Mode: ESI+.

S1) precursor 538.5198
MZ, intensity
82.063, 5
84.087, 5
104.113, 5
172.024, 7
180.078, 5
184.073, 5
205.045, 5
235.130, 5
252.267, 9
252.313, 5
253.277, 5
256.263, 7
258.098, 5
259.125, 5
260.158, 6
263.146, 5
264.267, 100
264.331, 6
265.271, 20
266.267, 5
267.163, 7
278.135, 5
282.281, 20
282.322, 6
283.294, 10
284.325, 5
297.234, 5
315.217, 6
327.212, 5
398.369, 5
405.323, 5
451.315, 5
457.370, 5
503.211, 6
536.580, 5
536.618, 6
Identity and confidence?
Cer 18:1;O2/16:0, C34H67NO3, [M+H]+; ceramide by its class-specific fragments. Eluted at 8.8 min.

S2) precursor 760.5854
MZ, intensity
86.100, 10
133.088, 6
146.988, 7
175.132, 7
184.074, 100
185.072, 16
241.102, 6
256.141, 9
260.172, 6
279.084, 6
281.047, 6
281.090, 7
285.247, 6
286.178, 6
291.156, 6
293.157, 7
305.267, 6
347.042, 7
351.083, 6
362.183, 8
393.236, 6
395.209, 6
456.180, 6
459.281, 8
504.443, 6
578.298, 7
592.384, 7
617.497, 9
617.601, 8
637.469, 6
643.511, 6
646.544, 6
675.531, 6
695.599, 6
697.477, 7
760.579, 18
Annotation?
PC 34:1, C42H82NO8P, [M+H]+; phosphatidylcholine by its class-specific fragments. Sum composition; the individual chains are not resolved. Eluted at 11.5 min.

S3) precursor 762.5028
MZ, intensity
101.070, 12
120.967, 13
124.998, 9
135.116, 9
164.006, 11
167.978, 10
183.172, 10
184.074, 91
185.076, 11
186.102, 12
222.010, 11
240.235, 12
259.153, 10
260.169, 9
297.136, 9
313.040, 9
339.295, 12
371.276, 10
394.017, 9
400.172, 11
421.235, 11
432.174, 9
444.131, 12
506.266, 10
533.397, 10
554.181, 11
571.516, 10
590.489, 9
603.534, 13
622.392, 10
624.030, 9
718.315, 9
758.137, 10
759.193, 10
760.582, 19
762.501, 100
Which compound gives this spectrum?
Formula only (level 4): ion C43H73NO8P+; adduct uncertain. Eluted at 12.5 min.

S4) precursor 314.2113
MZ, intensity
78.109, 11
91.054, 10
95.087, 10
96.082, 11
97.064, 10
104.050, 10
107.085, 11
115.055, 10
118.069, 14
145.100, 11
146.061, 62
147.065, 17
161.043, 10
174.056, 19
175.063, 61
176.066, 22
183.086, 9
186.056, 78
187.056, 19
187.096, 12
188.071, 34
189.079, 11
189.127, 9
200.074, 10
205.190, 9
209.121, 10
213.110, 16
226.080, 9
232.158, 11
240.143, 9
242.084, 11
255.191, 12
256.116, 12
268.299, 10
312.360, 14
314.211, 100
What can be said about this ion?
Composition C20H28NO2+; not identified further. Eluted at 12.5 min.

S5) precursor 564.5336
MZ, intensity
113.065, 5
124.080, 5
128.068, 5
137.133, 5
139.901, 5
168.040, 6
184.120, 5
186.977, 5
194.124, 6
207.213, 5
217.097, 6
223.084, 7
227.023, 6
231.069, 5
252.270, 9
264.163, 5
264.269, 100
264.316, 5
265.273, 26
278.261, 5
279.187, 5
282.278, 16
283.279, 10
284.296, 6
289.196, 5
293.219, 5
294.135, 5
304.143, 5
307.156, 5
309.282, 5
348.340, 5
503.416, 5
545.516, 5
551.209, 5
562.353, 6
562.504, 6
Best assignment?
Level 3: Cer 18:1;O2/18:1 | C36H69NO3 | [M+H]+. Double-bond positions are not determined. Eluted at 9.6 min.

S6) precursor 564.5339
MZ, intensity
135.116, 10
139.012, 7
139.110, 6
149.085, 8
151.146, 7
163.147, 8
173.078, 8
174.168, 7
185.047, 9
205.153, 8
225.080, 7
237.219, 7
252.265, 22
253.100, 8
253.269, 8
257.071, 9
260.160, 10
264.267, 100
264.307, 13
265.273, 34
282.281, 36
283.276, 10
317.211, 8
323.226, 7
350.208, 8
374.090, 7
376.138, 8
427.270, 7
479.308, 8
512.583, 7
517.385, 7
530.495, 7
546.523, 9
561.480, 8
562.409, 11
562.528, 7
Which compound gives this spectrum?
ceramide; Cer 18:1;O2/18:1; C36H69NO3; [M+H]+. Double-bond positions are not determined. Eluted at 9.5 min.

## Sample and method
Organism or sample type: Pseudomonas aeruginosa
MS platform: maXis
Strain: PA14
Treatment: bicarbonate
Study: Bicarbonate and Pseudomonas 3D
Keywords: 3D Microbial culture
